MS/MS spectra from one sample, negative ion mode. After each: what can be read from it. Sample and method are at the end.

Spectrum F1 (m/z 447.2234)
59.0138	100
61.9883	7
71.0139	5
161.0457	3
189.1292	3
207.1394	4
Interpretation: Composition C21H35O10-; not identified further. Class: Prenol lipids. CE 27.5.
Peak formulas, by exact mass: 207.1394 C13H19O2-; 71.0139 C3H3O2-; 59.0138 C2H3O2-

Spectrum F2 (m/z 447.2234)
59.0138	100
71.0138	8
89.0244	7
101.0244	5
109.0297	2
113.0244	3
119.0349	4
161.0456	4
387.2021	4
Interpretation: Composition C21H35O10-; not identified further. Class: Prenol lipids. CE 27.5.
Peak formulas, by exact mass: 387.2021 C19H31O8- (C2H4O2 lost); 101.0244 C4H5O3-; 89.0244 C3H5O3-; 71.0138 C3H3O2-; 59.0138 C2H3O2-

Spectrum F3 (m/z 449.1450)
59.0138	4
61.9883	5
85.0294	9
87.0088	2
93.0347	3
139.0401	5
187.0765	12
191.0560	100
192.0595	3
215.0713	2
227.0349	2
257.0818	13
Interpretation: Likely formula C22H26O10 ([M-H]-, ion C22H25O10-). CE 27.5.
Peak formulas, by exact mass: 257.0818 C15H13O4- (C7H12O6 lost); 191.0560 C7H11O6-; 187.0765 C12H11O2-; 139.0401 C7H7O3-; 85.0294 C4H5O2-; 59.0138 C2H3O2-

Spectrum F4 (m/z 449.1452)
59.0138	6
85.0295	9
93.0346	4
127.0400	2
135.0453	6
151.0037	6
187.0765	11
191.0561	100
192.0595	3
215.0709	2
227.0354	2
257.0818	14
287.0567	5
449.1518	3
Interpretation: Likely formula C22H26O10 ([M-H]-, ion C22H25O10-). CE 27.5.
Peak formulas, by exact mass: 287.0567 C15H11O6- (C7H14O4 lost); 257.0818 C15H13O4- (C7H12O6 lost); 191.0561 C7H11O6-; 187.0765 C12H11O2-; 135.0453 C8H7O2-; 85.0295 C4H5O2-; 59.0138 C2H3O2-

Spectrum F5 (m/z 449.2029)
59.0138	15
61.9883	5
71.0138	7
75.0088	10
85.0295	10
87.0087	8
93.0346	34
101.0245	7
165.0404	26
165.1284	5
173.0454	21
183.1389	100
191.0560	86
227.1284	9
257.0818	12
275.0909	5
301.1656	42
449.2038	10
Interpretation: Likely formula C20H34O11 ([M-H]-, ion C20H33O11-). CE 27.5.
Peak formulas, by exact mass: 449.2038 C20H33O11- precursor; 301.1656 C15H25O6- (C5H8O5 lost); 227.1284 C12H19O4-; 191.0560 C7H11O6-; 183.1389 C11H19O2-; 173.0454 C7H9O5-; 165.1284 C11H17O-; 165.0404 C5H9O6-; 101.0245 C4H5O3-; 93.0346 C6H5O-; 87.0087 C3H3O3-; 85.0295 C4H5O2-; 75.0088 C2H3O3-; 71.0138 C3H3O2-; 59.0138 C2H3O2-

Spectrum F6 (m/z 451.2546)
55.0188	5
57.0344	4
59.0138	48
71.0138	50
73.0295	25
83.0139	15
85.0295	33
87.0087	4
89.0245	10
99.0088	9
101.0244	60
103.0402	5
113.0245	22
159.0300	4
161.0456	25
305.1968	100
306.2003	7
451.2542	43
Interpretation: Composition C21H39O10-; not identified further. Class: Fatty Acyls. CE 27.5.
Peak formulas, by exact mass: 451.2542 C21H39O10- precursor; 305.1968 C15H29O6- (C6H10O4 lost); 161.0456 C6H9O5-; 113.0245 C5H5O3-; 103.0402 C4H7O3-; 101.0244 C4H5O3-; 99.0088 C4H3O3-; 89.0245 C3H5O3-; 87.0087 C3H3O3-; 85.0295 C4H5O2-; 83.0139 C4H3O2-; 73.0295 C3H5O2-; 71.0138 C3H3O2-; 59.0138 C2H3O2-; 57.0344 C3H5O-; 55.0188 C3H3O-

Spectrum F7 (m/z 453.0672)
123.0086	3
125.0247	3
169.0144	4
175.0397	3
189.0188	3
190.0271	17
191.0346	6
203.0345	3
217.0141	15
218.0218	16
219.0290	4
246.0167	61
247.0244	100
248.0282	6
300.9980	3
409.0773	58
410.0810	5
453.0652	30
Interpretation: Likely formula C19H18O13 ([M-H]-, ion C19H17O13-). CE 27.5.
Peak formulas, by exact mass: 453.0652 C19H17O13- precursor; 409.0773 C18H17O11- (CO2 lost); 247.0244 C12H7O6-; 218.0218 C11H6O5-•; 191.0346 C10H7O4-; 190.0271 C10H6O4-•

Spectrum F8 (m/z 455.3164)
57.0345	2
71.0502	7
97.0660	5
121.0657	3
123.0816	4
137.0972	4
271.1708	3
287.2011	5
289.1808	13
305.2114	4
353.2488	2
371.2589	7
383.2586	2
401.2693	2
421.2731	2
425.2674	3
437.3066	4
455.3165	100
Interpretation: Composition C29H43O4-; not identified further. CE 27.5.
Peak formulas, by exact mass: 455.3165 C29H43O4- precursor; 437.3066 C29H41O3- (H2O lost); 401.2693 C25H37O4- (C4H6 lost); 383.2586 C25H35O3- (C4H8O lost); 371.2589 C24H35O3- (C5H8O lost); 353.2488 C24H33O2- (C5H10O2 lost); 289.1808 C18H25O3- (C11H18O lost); 271.1708 C18H23O2- (C11H20O2 lost); 137.0972 C9H13O-; 123.0816 C8H11O-; 121.0657 C8H9O-; 97.0660 C6H9O-; 71.0502 C4H7O-; 57.0345 C3H5O-

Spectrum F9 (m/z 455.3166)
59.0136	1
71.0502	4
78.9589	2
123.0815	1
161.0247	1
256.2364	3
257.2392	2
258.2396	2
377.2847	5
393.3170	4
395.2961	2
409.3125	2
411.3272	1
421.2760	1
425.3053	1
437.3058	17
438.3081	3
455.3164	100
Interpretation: Composition C29H43O4-; not identified further. CE 27.5.
Peak formulas, by exact mass: 455.3164 C29H43O4- precursor; 437.3058 C29H41O3- (H2O lost); 421.2760 C28H37O3- (CH6O lost); 411.3272 C28H43O2- (CO2 lost); 409.3125 C28H41O2- (CH2O2 lost); 395.2961 C27H39O2- (C2H4O2 lost); 393.3170 C28H41O- (CH2O3 lost); 377.2847 C27H37O- (C2H6O3 lost); 161.0247 C9H5O3-; 123.0815 C8H11O-; 71.0502 C4H7O-; 59.0136 C2H3O2-

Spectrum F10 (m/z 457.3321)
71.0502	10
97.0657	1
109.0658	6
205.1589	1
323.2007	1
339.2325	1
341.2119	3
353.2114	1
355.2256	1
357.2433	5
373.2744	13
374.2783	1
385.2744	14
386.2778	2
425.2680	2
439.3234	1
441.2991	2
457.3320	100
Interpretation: Likely formula C29H46O4 ([M-H]-, ion C29H45O4-). CE 27.5.
Peak formulas, by exact mass: 457.3320 C29H45O4- precursor; 439.3234 C29H43O3- (H2O lost); 385.2744 C25H37O3- (C4H8O lost); 373.2744 C24H37O3- (C5H8O lost); 357.2433 C23H33O3- (C6H12O lost); 341.2119 C22H29O3- (C7H16O lost); 339.2325 C23H31O2- (C6H14O2 lost); 109.0658 C7H9O-; 97.0657 C6H9O-; 71.0502 C4H7O-

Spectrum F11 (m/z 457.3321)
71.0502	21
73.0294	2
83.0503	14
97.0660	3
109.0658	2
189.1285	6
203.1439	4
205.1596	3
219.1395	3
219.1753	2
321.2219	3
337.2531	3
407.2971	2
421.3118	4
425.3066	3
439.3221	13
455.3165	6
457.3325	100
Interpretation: Likely formula C29H46O4 ([M-H]-, ion C29H45O4-). CE 27.5.
Peak formulas, by exact mass: 457.3325 C29H45O4- precursor; 439.3221 C29H43O3- (H2O lost); 425.3066 C28H41O3- (CH4O lost); 421.3118 C29H41O2- (2 H2O lost); 407.2971 C28H39O2- (CH6O2 lost); 219.1753 C15H23O-; 219.1395 C14H19O2-; 205.1596 C14H21O-; 203.1439 C14H19O-; 189.1285 C13H17O-; 109.0658 C7H9O-; 97.0660 C6H9O-; 83.0503 C5H7O-; 73.0294 C3H5O2-; 71.0502 C4H7O-

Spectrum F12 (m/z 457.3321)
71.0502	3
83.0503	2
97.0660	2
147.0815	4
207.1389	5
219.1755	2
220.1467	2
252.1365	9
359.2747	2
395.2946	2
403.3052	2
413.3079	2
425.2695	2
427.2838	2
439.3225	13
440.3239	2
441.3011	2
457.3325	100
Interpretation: Likely formula C29H46O4 ([M-H]-, ion C29H45O4-). CE 27.5.
Peak formulas, by exact mass: 457.3325 C29H45O4- precursor; 441.3011 C28H41O4- (CH4 lost); 439.3225 C29H43O3- (H2O lost); 413.3079 C27H41O3- (C2H4O lost); 359.2747 C27H35- (C2H10O4 lost); 252.1365 C14H20O4-•; 220.1467 C14H20O2-•; 219.1755 C15H23O-; 207.1389 C13H19O2-; 147.0815 C10H11O-; 97.0660 C6H9O-; 83.0503 C5H7O-; 71.0502 C4H7O-

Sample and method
Organism listed for the study: Rosa multiflora
Acquired on: Q Exactive
Dataset: Reference metabolome of Rosa multiflora, several tissues, redundant spectra removed
